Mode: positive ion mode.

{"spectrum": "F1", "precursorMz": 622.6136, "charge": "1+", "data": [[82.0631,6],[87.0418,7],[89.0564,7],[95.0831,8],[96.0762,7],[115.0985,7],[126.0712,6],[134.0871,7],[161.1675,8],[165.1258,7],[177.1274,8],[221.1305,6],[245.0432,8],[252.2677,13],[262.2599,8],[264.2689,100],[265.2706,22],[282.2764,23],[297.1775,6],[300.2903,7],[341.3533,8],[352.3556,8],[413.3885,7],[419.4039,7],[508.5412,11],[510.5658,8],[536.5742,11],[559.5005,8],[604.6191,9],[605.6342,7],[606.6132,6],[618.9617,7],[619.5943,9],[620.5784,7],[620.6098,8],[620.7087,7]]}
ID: ceramide; Cer 18:1;O2/22:0; C40H79NO3; [M+H]+. Double-bond positions are not determined. RT = 10.6 min.
Peak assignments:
m/z 536.5742 C36H74NO+
m/z 508.5412 C34H70NO+
m/z 352.3556 C23H46NO+
m/z 300.2903 C18H38NO2+
m/z 264.2689 C18H34N+
m/z 252.2677 C17H34N+
m/z 177.1274 C12H17O+

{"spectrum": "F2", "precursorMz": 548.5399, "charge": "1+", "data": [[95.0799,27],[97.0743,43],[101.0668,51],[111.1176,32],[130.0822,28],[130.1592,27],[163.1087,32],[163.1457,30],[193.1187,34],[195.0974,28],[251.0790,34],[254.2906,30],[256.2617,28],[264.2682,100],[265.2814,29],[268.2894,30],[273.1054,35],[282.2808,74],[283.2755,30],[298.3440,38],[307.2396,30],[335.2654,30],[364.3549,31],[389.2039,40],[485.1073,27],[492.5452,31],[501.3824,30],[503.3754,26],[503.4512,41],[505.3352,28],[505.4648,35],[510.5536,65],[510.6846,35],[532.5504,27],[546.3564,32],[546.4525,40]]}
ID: Fragments are those of a ceramide. Mass fits Cer 18:1;O2/18:0, C36H71NO3, as [M+H-H2O]+. Double-bond positions are not determined. RT = 12.1 min.
Peak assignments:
m/z 364.3549 C24H46NO+
m/z 264.2682 C18H34N+
m/z 256.2617 C16H34NO+
m/z 130.1592 C8H20N+
m/z 111.1176 C8H15+

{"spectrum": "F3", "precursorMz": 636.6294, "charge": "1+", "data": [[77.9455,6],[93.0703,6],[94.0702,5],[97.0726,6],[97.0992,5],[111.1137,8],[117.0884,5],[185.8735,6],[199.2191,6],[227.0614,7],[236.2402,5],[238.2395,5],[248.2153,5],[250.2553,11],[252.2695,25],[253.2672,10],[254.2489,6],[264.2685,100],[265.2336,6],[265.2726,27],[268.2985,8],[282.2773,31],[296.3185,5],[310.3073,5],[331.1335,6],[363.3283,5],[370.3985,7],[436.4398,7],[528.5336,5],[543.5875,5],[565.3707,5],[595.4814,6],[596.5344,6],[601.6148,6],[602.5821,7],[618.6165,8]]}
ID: Head-group and chain ions give ceramide: Cer 18:1;O2/23:0, C41H81NO3, [M+H]+. Double-bond positions are not determined. RT = 12.5 min.
Peak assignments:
m/z 618.6165 C41H80NO2+
m/z 543.5875 C39H75+
m/z 528.5336 C33H70NO3+
m/z 282.2773 C18H36NO+
m/z 268.2985 C18H38N+
m/z 264.2685 C18H34N+
m/z 254.2489 C16H32NO+
m/z 252.2695 C17H34N+
m/z 93.0703 C7H9+

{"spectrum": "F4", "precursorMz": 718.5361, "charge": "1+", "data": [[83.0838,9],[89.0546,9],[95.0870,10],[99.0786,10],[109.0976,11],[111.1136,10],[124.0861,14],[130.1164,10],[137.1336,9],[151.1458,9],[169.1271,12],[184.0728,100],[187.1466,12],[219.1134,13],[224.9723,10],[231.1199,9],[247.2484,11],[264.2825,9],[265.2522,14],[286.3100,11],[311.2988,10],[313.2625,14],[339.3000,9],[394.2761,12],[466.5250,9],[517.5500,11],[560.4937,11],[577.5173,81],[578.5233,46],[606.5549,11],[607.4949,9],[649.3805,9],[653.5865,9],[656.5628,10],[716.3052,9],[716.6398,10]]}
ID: Composition C39H77NO8P+; not identified further. Class: Glycerophospholipids. RT = 13.1 min.
Peak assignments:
m/z 578.5233 C33H73NO4P+
m/z 577.5173 C37H69O4+
m/z 394.2761 C26H36NO2+
m/z 286.3100 C18H40NO+
m/z 265.2522 C18H33O+
m/z 219.1134 C10H20O3P+

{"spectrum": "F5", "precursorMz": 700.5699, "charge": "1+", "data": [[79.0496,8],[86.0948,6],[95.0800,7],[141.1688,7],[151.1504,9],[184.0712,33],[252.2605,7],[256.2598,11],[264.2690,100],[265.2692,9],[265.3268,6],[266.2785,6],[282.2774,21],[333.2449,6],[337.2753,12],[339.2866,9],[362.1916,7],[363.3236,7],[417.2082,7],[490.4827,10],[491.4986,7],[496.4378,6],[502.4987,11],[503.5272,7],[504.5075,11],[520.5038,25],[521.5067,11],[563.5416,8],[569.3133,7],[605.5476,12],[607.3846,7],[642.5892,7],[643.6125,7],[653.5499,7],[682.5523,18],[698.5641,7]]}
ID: [M+H]+ of HexCer 18:1;O2/16:0, C40H77NO8 (rule-based lipid annotation). Double-bond positions are not determined. RT = 11.1 min.
Peak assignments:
m/z 605.5476 C39H73O4+
m/z 563.5416 C37H71O3+
m/z 502.4987 C34H64NO+
m/z 496.4378 C30H58NO4+
m/z 363.3236 C24H43O2+
m/z 282.2774 C18H36NO+
m/z 264.2690 C18H34N+

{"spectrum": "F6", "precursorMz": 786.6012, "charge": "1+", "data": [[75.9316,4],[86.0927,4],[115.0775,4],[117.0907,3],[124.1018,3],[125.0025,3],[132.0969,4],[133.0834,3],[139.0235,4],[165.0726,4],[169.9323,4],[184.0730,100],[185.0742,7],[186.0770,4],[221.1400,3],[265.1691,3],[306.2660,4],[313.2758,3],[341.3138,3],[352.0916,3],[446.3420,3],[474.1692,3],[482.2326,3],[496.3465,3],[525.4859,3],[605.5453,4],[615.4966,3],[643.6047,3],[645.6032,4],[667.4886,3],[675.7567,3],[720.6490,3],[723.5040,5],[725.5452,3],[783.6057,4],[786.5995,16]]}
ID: Level 3: PC 36:2 | C44H84NO8P | [M+H]+. Only the total of carbons and double bonds is known. RT = 12.6 min

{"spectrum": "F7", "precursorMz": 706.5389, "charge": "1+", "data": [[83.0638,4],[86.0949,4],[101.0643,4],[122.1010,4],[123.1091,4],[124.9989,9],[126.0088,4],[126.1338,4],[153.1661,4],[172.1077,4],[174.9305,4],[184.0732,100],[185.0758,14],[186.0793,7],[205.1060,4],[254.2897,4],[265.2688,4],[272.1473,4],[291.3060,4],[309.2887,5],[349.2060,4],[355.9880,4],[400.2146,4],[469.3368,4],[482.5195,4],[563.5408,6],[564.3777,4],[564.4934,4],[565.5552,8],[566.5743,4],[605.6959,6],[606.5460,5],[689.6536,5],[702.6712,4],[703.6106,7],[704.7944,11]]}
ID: [M+H]+ of PC 30:0, C38H76NO8P (rule-based lipid annotation). RT = 10.6 min.
Peak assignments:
m/z 606.5460 C38H72NO4+
m/z 565.5552 C37H73O3+
m/z 563.5408 C37H71O3+
m/z 291.3060 C21H39+
m/z 272.1473 C13H22NO5+
m/z 124.9989 C2H6O4P+

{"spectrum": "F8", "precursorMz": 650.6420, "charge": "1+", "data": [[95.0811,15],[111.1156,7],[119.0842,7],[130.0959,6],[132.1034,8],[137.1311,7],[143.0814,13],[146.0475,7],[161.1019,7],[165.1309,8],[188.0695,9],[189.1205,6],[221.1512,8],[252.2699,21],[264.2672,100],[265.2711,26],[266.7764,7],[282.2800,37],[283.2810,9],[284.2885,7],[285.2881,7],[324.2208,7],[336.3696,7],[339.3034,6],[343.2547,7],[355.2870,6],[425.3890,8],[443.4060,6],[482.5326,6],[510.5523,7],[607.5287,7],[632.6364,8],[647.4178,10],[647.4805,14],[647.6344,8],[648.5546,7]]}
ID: Fragments are those of a ceramide. Mass fits Cer 18:1;O2/24:0, C42H83NO3, as [M+H]+. Double-bond positions are not determined. RT = 10.6 min.
Peak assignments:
m/z 632.6364 C42H82NO2+
m/z 339.3034 C25H39+
m/z 282.2800 C18H36NO+
m/z 264.2672 C18H34N+
m/z 252.2699 C17H34N+
m/z 111.1156 C8H15+

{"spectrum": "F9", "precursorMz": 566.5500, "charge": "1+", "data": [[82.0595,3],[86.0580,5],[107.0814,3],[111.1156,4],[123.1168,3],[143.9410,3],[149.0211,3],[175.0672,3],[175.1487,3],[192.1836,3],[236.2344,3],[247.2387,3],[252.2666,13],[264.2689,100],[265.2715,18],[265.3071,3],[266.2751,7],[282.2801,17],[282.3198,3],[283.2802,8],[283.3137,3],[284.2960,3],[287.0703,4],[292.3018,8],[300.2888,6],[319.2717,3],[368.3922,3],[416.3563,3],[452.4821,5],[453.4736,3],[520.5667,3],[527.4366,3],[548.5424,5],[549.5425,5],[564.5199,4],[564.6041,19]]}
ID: Lipid: Cer 18:1;O2/18:0 (C36H71NO3, [M+H]+). Double-bond positions are not determined. RT = 12.0 min.
Peak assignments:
m/z 548.5424 C36H70NO2+
m/z 452.4821 C30H62NO+
m/z 300.2888 C18H38NO2+
m/z 282.2801 C18H36NO+
m/z 264.2689 C18H34N+

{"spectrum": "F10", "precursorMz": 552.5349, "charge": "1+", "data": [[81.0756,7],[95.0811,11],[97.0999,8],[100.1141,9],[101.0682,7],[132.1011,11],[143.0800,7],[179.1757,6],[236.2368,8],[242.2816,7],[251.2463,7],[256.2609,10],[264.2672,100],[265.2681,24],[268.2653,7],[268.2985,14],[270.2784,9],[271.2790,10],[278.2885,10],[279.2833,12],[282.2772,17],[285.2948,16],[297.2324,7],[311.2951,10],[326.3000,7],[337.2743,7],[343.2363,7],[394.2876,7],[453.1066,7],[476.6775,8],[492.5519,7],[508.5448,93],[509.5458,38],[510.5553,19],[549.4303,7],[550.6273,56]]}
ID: ceramide; Cer 18:1;O2/17:0; C35H69NO3; [M+H]+. RT = 10.5 min.
Peak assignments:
m/z 508.5448 C34H70NO+
m/z 311.2951 C20H39O2+
m/z 282.2772 C18H36NO+
m/z 270.2784 C17H36NO+
m/z 268.2985 C18H38N+
m/z 264.2672 C18H34N+
m/z 236.2368 C16H30N+
m/z 132.1011 C6H14NO2+

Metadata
Study organism: Pseudomonas aeruginosa group
Acquired on: maXis
Setting: pH 6.5
Material: sputum culture in artificial CF medium
Health: cystic fibrosis
Study: WinCF pH Experiments
Repository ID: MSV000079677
